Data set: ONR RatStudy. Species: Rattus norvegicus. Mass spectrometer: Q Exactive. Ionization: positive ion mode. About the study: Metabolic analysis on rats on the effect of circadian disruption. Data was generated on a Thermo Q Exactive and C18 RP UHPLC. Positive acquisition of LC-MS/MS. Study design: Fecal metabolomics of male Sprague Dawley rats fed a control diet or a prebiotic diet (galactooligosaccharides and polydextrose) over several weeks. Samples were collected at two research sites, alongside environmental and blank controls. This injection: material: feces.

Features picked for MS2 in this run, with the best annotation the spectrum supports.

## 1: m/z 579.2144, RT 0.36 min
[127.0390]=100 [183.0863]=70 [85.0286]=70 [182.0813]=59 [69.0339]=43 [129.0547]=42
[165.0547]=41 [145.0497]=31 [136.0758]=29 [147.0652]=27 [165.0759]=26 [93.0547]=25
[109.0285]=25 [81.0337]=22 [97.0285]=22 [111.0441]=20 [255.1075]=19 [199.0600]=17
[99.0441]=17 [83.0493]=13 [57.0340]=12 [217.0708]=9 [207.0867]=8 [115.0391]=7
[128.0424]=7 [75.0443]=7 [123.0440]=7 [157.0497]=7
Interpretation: Likely formula C21H38O18 ([M+H]+, ion C21H39O18+).

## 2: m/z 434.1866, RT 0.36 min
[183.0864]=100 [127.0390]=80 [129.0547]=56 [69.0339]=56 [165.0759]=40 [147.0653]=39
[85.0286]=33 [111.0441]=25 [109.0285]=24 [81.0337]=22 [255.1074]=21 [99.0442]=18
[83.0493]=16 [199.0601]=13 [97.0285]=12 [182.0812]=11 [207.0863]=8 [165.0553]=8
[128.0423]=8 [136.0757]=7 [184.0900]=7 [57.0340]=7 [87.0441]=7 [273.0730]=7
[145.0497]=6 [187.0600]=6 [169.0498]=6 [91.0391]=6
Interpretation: Likely formula C15H28O13 ([M+NH4]+, ion C15H32NO13+).

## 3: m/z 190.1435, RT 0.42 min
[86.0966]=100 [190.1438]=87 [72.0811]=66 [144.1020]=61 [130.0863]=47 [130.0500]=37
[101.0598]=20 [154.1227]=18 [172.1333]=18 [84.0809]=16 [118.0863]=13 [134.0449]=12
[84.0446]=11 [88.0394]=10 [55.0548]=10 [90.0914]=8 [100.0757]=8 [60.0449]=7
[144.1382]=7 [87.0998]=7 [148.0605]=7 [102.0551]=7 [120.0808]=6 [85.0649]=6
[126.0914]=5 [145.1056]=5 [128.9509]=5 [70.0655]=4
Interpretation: Fragments: 144.1020 C7H14NO2+, 130.0863 C6H12NO2+, 86.0966 C5H12N+, 72.0811 C4H10N+. Likely formula C9H19NO3 ([M+H]+, ion C9H20NO3+).

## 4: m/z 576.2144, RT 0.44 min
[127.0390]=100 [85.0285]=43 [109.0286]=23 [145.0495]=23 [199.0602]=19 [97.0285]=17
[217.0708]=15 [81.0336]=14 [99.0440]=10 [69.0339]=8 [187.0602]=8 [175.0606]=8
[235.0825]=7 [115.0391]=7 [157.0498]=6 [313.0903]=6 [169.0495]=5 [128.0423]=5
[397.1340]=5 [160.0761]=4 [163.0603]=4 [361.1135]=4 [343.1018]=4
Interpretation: Likely formula C21H34O17 ([M+NH4]+, ion C21H38NO17+).

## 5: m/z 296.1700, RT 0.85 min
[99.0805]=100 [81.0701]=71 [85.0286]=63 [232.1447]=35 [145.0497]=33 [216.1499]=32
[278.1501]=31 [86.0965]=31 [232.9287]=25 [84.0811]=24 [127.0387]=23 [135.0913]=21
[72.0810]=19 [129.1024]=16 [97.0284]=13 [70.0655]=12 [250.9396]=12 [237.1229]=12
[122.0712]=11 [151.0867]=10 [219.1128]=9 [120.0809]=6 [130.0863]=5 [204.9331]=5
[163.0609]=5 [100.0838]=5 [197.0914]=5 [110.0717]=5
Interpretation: Fragments: 145.0497 C6H9O4+, 99.0805 C6H11O+, 85.0286 C4H5O2+, 81.0701 C6H9+. The ion is C12H26NO7+.

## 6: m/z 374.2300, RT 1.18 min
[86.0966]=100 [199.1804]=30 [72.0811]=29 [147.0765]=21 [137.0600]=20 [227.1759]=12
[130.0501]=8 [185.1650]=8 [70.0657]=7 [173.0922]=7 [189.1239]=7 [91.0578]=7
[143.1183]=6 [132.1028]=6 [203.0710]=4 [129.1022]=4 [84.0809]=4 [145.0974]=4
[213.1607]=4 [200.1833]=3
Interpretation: Likely formula C17H31N3O6 ([M+H]+, ion C17H32N3O6+).
Possible structures for C17H31N3O6 [M+H]+ (probability): Ile-Ile-Glu, CCC(C)C(N)C(=O)NC(C(=O)NC(CCC(=O)O)C(=O)O)C(C)CC, p=0.15; Leu-Leu-Glu, CC(C)CC(N)C(=O)NC(CC(C)C)C(=O)NC(CCC(=O)O)C(=O)O, p=0.10; Ile-Leu-Glu, CCC(C)C(N)C(=O)NC(CC(C)C)C(=O)NC(CCC(=O)O)C(=O)O, p=0.07; Leu-Ile-Glu, CCC(C)C(NC(=O)C(N)CC(C)C)C(=O)NC(CCC(=O)O)C(=O)O, p=0.05; something else, p=0.63

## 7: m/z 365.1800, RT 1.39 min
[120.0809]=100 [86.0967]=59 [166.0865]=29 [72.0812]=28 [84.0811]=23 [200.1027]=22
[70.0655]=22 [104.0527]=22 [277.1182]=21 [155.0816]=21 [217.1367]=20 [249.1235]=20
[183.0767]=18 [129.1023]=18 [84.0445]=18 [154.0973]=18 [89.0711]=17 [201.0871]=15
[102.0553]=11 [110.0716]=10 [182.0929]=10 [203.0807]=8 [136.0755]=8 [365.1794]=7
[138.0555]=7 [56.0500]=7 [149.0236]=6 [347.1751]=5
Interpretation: Likely formula C15H26N4O5 ([M+Na]+, ion C15H26N4NaO5+). This ion alone may not settle the call.

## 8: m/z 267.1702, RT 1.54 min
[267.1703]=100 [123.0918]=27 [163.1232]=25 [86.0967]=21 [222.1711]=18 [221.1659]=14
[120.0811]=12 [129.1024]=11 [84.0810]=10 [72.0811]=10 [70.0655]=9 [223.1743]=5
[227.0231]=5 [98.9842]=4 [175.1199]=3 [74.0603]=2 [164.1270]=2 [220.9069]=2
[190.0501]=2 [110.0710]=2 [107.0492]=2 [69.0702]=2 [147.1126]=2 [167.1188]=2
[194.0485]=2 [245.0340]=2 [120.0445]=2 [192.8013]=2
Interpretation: Best ion formula, uncertain: C14H23N2O3+.

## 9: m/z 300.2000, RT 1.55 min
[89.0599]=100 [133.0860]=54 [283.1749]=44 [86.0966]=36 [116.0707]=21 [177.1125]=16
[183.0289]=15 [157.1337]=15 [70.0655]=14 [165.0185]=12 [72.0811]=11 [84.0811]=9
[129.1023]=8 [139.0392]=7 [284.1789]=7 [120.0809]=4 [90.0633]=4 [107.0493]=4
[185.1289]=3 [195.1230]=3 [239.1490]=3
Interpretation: Fragments: 283.1749 C12H27O7+, 139.0392 C7H7O3+, 133.0860 C6H13O3+, 89.0599 C4H9O2+. The ion is C12H30NO7+.

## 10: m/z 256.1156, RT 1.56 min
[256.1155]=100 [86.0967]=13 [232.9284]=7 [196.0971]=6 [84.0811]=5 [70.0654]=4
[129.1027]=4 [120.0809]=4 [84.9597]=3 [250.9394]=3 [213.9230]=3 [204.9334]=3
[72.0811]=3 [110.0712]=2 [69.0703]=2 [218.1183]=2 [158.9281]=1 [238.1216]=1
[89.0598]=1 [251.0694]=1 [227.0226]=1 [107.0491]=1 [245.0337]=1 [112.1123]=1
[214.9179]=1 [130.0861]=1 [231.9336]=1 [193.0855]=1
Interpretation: Likely formula C10H19NO5 ([M+Na]+, ion C10H19NNaO5+). This ion alone may not settle the call.

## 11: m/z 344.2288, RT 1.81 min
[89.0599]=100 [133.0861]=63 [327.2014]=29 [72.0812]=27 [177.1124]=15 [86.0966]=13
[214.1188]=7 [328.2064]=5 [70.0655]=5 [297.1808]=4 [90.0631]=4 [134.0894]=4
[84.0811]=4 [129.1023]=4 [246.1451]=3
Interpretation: Fragment formulas: 327.2014 C14H31O8+, 177.1124 C8H17O4+, 133.0861 C6H13O3+, 89.0599 C4H9O2+. The ion is C14H34NO8+.

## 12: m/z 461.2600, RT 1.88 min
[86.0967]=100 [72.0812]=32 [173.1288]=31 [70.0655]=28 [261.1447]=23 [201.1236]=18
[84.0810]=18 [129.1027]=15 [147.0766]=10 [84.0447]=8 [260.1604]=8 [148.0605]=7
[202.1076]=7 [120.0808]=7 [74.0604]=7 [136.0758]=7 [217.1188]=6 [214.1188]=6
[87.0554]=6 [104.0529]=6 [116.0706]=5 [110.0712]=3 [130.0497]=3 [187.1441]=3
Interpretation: Likely formula C20H36N4O8 ([M+H]+, ion C20H37N4O8+).

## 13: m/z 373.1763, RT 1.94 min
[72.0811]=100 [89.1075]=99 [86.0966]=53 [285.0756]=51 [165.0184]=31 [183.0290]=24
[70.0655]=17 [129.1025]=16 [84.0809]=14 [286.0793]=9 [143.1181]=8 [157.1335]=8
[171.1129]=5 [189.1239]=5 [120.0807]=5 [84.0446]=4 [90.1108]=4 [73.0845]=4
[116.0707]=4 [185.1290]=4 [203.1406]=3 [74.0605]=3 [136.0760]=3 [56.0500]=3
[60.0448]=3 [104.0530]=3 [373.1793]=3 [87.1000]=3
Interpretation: Main product ions: 89.1075 C4H13N2+, 72.0811 C4H10N+. Likely formula C20H24N2O5 ([M+H]+, ion C20H25N2O5+).
Possible structures for C20H24N2O5 [M+H]+ (probability): NCCCCNCc1c(O)cc2c(c1O)C(=O)CC(c1ccc(O)cc1)O2 (in silico), p=0.12; something else, p=0.88

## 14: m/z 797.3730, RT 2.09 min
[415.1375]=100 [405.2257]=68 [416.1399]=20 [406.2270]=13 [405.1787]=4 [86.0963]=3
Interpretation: Not annotated.

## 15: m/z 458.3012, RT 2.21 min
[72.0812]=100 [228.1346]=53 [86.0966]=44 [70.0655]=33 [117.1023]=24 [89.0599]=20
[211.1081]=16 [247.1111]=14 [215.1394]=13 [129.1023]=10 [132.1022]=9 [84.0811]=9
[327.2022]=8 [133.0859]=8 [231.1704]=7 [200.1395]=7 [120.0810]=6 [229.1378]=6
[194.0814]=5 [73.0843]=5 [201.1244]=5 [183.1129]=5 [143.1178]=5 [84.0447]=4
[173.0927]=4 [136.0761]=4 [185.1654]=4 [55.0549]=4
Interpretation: Likely formula C21H39N5O6 ([M+H]+, ion C21H40N5O6+).
Possible structures for C21H39N5O6 [M+H]+ (probability): CC(C)CC(NC(=O)C(NC(=O)C(CCC(N)=O)NC(=O)C(N)C(C)C)C(C)C)C(=O)O (in silico), p=0.07; CCC(C)C(NC(=O)C(NC(=O)C(CCC(N)=O)NC(=O)C(N)C(C)C)C(C)C)C(=O)O (in silico), p=0.03; something else, p=0.90

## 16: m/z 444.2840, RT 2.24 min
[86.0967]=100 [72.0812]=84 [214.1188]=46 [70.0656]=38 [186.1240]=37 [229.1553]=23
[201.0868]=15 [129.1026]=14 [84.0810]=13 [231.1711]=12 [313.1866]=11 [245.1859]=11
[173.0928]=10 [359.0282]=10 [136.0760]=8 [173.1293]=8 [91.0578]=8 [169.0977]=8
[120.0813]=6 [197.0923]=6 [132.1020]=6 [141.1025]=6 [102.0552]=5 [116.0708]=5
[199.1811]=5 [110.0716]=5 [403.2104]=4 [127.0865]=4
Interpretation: Likely formula C20H37N5O6 ([M+H]+, ion C20H38N5O6+).

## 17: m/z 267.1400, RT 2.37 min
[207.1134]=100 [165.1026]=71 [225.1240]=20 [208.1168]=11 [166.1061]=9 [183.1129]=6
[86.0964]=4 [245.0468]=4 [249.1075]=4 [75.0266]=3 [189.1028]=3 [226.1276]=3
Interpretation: No annotation.

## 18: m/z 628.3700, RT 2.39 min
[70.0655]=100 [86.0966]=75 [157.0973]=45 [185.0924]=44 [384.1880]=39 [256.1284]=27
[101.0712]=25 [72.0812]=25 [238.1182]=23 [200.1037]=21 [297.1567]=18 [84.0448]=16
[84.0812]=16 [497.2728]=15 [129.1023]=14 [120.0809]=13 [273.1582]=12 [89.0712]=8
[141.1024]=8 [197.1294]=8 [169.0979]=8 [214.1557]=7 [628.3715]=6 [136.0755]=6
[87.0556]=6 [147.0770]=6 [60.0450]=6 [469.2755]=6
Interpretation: Likely formula C28H49N7O9 ([M+H]+, ion C28H50N7O9+). Likely class: Polypeptides.

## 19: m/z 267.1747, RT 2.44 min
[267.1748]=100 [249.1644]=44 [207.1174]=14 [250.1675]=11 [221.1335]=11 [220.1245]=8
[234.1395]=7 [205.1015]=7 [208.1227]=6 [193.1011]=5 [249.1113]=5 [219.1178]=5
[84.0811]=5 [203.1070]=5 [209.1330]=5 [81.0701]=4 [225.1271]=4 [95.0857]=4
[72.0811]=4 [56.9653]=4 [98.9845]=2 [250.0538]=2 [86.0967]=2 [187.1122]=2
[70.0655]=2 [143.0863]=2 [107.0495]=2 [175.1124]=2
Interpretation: The ion is best explained as C19H23O+.

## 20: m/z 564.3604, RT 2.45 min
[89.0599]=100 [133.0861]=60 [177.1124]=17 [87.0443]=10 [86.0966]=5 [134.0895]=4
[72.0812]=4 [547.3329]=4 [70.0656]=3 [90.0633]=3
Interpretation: The ion is C24H54NO13+.

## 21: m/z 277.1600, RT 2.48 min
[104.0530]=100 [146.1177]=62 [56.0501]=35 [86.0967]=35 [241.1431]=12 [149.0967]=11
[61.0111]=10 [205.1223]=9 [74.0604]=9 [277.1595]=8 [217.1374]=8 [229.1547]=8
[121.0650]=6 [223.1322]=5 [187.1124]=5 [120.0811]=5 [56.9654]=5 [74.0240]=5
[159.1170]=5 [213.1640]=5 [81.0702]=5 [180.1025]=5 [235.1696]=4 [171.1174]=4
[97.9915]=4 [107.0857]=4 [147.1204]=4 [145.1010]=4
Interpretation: Likely formula C12H24N2O3S ([M+H]+, ion C12H25N2O3S+).
Possible structures for C12H24N2O3S [M+H]+ (probability): COC(=O)C(CC(C)C)NC(=O)C(N)CCSC (in silico), p=0.18; something else, p=0.82

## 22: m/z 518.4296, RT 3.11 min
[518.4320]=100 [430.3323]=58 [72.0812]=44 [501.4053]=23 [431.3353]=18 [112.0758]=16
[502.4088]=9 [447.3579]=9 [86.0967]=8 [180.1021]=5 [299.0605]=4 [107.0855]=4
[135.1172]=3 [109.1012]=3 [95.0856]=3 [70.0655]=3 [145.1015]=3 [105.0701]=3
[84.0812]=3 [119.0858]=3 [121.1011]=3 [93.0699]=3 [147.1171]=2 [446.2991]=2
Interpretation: Likely formula C31H55N3O3 ([M+H]+, ion C31H56N3O3+). Likely class: Steroids and steroid derivatives.
